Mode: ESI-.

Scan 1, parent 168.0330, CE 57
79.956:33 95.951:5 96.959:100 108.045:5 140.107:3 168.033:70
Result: C4H10NO4S-; most likely C4H11NO4S as [M-H]-. No structure assigned. Estimated probability 1.00. Retention 87 s.
Structure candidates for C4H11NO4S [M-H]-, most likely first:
- [2-(dimethylamino)ethoxy]sulfonic acid, CN(C)CCOS(=O)(=O)O: 18%
- 2-(ethylamino)ethyl hydrogen sulfate, CCNCCOS(=O)(=O)O: 7%
- (2-amino-2-methylpropyl) hydrogen sulfate, CC(C)(N)COS(=O)(=O)O: 3%
- other: 72%

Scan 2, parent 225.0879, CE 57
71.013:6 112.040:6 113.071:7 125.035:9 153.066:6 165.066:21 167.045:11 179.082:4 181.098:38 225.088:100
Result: Peaks explained: 181.098 C9H13N2O2-, 167.045 C7H7N2O3-, 165.066 C8H9N2O2-, 125.035 C5H5N2O2-. The ion is C10H13N2O4-. Estimated probability 1.00. Retention 89 s.

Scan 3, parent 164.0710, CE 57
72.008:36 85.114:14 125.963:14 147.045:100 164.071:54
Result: Assigned ions: 147.045 C9H7O2-, 72.008 C2H2NO2-. C9H10NO2-; most likely C9H11NO2 as [M-H]-. No structure assigned. Estimated probability 0.97. Retention 89 s.
Structure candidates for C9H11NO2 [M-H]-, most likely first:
- Phenylalanine, NC(Cc1ccccc1)C(=O)O: 41%
- other: 59%

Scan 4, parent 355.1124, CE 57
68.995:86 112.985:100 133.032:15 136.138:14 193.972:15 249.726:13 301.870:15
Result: The ion is C13H18F3N2O6-. Another ion of the same compound would help confirm this. Estimated probability 0.98. Retention 89 s.

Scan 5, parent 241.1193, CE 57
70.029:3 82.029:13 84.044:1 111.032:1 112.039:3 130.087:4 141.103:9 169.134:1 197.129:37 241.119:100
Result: Assigned ions: 197.129 C10H17N2O2-, 141.103 C7H13N2O-, 130.087 C6H12NO2-, 82.029 C4H4NO-. C11H17N2O4-; most likely C11H18N2O4 as [M-H]-. No structure assigned. Estimated probability 0.99. Retention 90 s.
Structure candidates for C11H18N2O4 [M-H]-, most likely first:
- Pyroglutamylleucine, CC(C)CC(NC(=O)C1CCC(=O)N1)C(=O)O: 41%
- PyroglutamylIsoleucine, CCC(C)C(NC(=O)C1CCC(=O)N1)C(=O)O: 28%
- 2-[(5-oxopyrrolidine-2-carbonyl)amino]hexanoic acid, CCCCC(NC(=O)C1CCC(=O)N1)C(=O)O: 5%
- other: 26%

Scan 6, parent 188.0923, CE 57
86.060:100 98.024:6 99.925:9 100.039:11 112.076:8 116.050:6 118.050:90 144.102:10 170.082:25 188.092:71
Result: Main product ions: 170.082 C8H12NO3-, 118.050 C4H8NO3-, 100.039 C4H6NO2-, 86.060 C4H8NO-. The ion is C8H14NO4-. Estimated probability 1.00. Retention 90 s.

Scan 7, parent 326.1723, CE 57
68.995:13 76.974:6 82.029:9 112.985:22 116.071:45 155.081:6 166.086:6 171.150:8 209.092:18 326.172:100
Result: The ion is C15H24N3O5-. Estimated probability 1.00. Retention 90 s.

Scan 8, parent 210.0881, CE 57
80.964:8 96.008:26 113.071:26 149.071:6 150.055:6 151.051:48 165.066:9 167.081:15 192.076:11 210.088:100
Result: Peaks explained: 151.051 C7H7N2O2-, 96.008 C4H2NO2-. The ion is C9H12N3O3-. Estimated probability 0.93. Retention 91 s.

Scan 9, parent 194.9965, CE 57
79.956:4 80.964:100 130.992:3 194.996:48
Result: C5H7O6S-; most likely C5H8O6S as [M-H]-. No structure assigned. Estimated probability 0.99. Retention 91 s.
Structure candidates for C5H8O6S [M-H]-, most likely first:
- O=C(O)C(=O)CCCS(=O)(=O)O (in silico): 7%
- 2-oxo-4-sulfopentanoic acid, CC(CC(=O)C(=O)O)S(=O)(=O)O: 5%
- COC(=O)C(=O)CCS(=O)(=O)O (in silico): 3%
- other: 85%

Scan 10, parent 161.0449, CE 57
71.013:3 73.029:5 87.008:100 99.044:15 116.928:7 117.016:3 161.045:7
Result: The ion is C6H9O5-. Estimated probability 1.00. Retention 91 s.

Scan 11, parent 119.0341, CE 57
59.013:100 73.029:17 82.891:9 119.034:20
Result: The ion is C4H7O4-. Estimated probability 0.96. Retention 91 s.

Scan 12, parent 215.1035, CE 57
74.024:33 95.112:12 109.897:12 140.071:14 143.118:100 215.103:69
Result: C9H15N2O4-; most likely C9H16N2O4 as [M-H]-. No structure assigned. Estimated probability 0.98. Retention 92 s.

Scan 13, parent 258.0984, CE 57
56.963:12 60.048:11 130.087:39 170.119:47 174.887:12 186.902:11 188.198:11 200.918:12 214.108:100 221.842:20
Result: C11H16NO6-; most likely C11H17NO6 as [M-H]-. No structure assigned. Estimated probability 0.93. Retention 92 s.

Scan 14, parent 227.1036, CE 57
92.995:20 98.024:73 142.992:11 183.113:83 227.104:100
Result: Main product ions: 183.113 C9H15N2O2-, 98.024 C4H4NO2-. C10H15N2O4-; most likely C10H16N2O4 as [M-H]-. No structure assigned. Estimated probability 0.99. Retention 93 s.
Structure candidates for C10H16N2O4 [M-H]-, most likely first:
- CC(C)CC1NC(=O)C(CC(=O)O)NC1=O: 7%
- 2-(5-butan-2-yl-3,6-dioxopiperazin-2-yl)acetic acid, CCC(C)C1NC(=O)C(CC(=O)O)NC1=O (in silico): 4%
- other: 89%

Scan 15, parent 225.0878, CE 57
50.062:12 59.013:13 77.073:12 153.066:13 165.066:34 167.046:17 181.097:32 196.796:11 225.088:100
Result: The ion is C10H13N2O4-. Likely class: Carboxylic acids and derivatives. Estimated probability 1.00. Retention 93 s.

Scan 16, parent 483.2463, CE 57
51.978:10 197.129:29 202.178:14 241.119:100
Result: The ion is C22H35N4O8-. Likely class: Carboxylic acids and derivatives. Another ion of the same compound would help confirm this. Estimated probability 0.95. Retention 93 s.

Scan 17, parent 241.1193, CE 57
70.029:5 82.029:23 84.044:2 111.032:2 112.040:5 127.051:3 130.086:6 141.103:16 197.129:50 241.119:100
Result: Main product ions: 197.129 C10H17N2O2-, 82.029 C4H4NO-. C11H17N2O4-; most likely C11H18N2O4 as [M-H]-. No structure assigned. Estimated probability 0.98. Retention 94 s.
Structure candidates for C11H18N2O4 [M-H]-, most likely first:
- Pyroglutamylleucine, CC(C)CC(NC(=O)C1CCC(=O)N1)C(=O)O: 41%
- PyroglutamylIsoleucine, CCC(C)C(NC(=O)C1CCC(=O)N1)C(=O)O: 28%
- 2-[(5-oxopyrrolidine-2-carbonyl)amino]hexanoic acid, CCCCC(NC(=O)C1CCC(=O)N1)C(=O)O: 5%
- other: 26%

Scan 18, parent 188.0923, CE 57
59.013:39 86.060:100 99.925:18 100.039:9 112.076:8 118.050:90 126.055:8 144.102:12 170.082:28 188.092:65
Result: The ion is C8H14NO4-. Estimated probability 1.00. Retention 94 s.

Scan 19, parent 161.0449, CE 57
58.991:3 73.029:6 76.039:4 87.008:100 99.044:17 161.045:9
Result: Assigned ions: 99.044 C5H7O2-, 87.008 C3H3O3-, 73.029 C3H5O2-. The ion is C6H9O5-. Estimated probability 1.00. Retention 96 s.

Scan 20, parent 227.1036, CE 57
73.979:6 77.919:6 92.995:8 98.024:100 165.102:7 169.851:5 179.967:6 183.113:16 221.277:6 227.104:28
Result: Peaks explained: 183.113 C9H15N2O2-, 165.102 C9H13N2O-, 98.024 C4H4NO2-. C10H15N2O4-; most likely C10H16N2O4 as [M-H]-. No structure assigned. Estimated probability 0.96. Retention 98 s.

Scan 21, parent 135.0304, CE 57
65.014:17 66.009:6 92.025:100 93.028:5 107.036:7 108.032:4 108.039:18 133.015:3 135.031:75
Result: The ion is C5H3N4O-. Likely class: Imidazopyrimidines. Estimated probability 1.00. Retention 99 s.

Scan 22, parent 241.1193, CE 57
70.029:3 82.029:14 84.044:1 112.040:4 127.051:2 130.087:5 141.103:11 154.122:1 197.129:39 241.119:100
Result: Peaks explained: 197.129 C10H17N2O2-, 141.103 C7H13N2O-, 130.087 C6H12NO2-, 112.040 C5H6NO2-, 82.029 C4H4NO-, 70.029 C3H4NO-. C11H17N2O4-; most likely C11H18N2O4 as [M-H]-. No structure assigned. Estimated probability 0.99. Retention 103 s.
Structure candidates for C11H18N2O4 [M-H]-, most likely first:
- Pyroglutamylleucine, CC(C)CC(NC(=O)C1CCC(=O)N1)C(=O)O: 41%
- PyroglutamylIsoleucine, CCC(C)C(NC(=O)C1CCC(=O)N1)C(=O)O: 28%
- 2-[(5-oxopyrrolidine-2-carbonyl)amino]hexanoic acid, CCCCC(NC(=O)C1CCC(=O)N1)C(=O)O: 5%
- other: 26%

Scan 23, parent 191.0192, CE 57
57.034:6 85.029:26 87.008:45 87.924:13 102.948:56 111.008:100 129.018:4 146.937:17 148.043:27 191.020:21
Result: Citric acid, C6H8O7, [M-H]-, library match (level 2). SMILES O=C(O)CC(O)(CC(=O)O)C(=O)O. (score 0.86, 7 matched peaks). Retention 104 s.

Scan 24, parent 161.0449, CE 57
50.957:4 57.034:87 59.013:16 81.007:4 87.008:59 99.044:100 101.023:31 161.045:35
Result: Peaks explained: 99.044 C5H7O2-, 87.008 C3H3O3-, 57.034 C3H5O-. The ion is C6H9O5-. Estimated probability 1.00. Retention 105 s.

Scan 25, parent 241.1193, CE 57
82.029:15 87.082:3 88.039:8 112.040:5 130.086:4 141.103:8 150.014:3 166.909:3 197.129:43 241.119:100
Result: Fragments: 197.129 C10H17N2O2-, 88.039 C3H6NO2-, 82.029 C4H4NO-. C11H17N2O4-; most likely C11H18N2O4 as [M-H]-. No structure assigned. Estimated probability 0.97. Retention 107 s.
Structure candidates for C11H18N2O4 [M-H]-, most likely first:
- Pyroglutamylleucine, CC(C)CC(NC(=O)C1CCC(=O)N1)C(=O)O: 41%
- PyroglutamylIsoleucine, CCC(C)C(NC(=O)C1CCC(=O)N1)C(=O)O: 28%
- 2-[(5-oxopyrrolidine-2-carbonyl)amino]hexanoic acid, CCCCC(NC(=O)C1CCC(=O)N1)C(=O)O: 5%
- other: 26%

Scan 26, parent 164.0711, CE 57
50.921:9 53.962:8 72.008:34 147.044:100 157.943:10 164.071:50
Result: C9H10NO2-; most likely C9H11NO2 as [M-H]-. No structure assigned. Estimated probability 0.97. Retention 109 s.
Structure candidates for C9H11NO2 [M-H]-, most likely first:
- Phenylalanine, NC(Cc1ccccc1)C(=O)O: 36%
- other: 64%

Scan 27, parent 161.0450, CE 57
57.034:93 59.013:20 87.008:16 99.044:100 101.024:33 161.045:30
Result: The ion is C6H9O5-. Estimated probability 1.00. Retention 110 s.

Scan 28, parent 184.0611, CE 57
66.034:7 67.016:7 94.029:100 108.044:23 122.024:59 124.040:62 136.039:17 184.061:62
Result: The ion is C8H10NO4-. Estimated probability 1.00. Retention 111 s.

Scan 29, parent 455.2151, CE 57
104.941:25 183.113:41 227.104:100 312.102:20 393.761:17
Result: The ion is C20H31N4O8-. Another ion of the same compound would help confirm this. Estimated probability 0.98. Retention 112 s.

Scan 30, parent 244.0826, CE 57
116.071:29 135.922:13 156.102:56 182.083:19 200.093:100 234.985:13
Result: C10H14NO6-; most likely C10H15NO6 as [M-H]-. No structure assigned. Estimated probability 0.98. Retention 112 s.

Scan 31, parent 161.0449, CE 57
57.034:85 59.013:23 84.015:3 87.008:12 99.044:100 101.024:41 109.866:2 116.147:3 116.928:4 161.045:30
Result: Fragment formulas: 101.024 C4H5O3-, 99.044 C5H7O2-, 59.013 C2H3O2-, 57.034 C3H5O-. The ion is C6H9O5-. Likely class: Fatty Acyls. Estimated probability 1.00. Retention 114 s.

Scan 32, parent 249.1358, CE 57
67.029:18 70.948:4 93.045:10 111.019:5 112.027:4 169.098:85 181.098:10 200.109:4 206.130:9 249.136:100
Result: Assigned ions: 181.098 C9H13N2O2-, 169.098 C8H13N2O2-, 93.045 C5H5N2-, 67.029 C3H3N2-. The ion is C12H17N4O2-. Estimated probability 1.00. Retention 116 s.

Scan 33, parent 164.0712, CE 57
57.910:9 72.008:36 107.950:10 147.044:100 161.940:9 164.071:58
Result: Fragment formulas: 147.044 C9H7O2-, 72.008 C2H2NO2-. C9H10NO2-; most likely C9H11NO2 as [M-H]-. No structure assigned. Estimated probability 0.97. Retention 118 s.
Structure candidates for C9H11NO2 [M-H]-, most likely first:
- Phenylalanine, NC(Cc1ccccc1)C(=O)O: 37%
- other: 63%

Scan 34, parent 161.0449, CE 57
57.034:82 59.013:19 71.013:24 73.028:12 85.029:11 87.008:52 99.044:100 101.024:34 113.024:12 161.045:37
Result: Losses: C2H4O2 (acetic acid) to 101.024. Marker ions: 59.013 acetate or sugar cross-ring ion. Level 3: C6H10O5 | [M-H]- | Meglutol or isomer | CC(O)(CC(=O)O)CC(=O)O. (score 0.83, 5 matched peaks). Retention 118 s.

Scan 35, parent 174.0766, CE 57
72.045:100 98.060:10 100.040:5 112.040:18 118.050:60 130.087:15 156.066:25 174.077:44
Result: The ion is C7H12NO4-. Likely class: Carboxylic acids and derivatives. Estimated probability 1.00. Retention 120 s.

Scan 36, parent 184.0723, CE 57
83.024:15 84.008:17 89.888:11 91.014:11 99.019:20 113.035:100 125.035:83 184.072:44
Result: Fragment formulas: 125.035 C5H5N2O2-, 113.035 C4H5N2O2-, 99.019 C3H3N2O2-, 84.008 C3H2NO2-, 83.024 C3H3N2O-. C7H10N3O3-; most likely C7H11N3O3 as [M-H]-. No structure assigned. Estimated probability 0.97. Retention 121 s.
Structure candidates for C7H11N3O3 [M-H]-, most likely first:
- 3-[(2S)-3,6-dioxopiperazin-2-yl]propanamide, NC(=O)CCC1NC(=O)CNC1=O (in silico): 15%
- 2-(5-methyl-3,6-dioxopiperazin-2-yl)acetamide, CC1NC(=O)C(CC(N)=O)NC1=O: 3%
- other: 82%

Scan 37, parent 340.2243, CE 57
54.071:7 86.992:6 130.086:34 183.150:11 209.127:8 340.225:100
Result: The ion is C17H30N3O4-. Estimated probability 1.00. Retention 121 s.

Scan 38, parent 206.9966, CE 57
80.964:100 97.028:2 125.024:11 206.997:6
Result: The ion is C6H7O6S-. Estimated probability 1.00. Retention 124 s.

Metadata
MS platform: Thermo Q Exactive HF hybrid Orbitrap
Run details: dose: 20 µM; medium: Brain Heart Infusion; run type: medium control; material: bacterial growth medium; treatment: Dicyclominehydrochloride; sample source: bacterial growth media
Title: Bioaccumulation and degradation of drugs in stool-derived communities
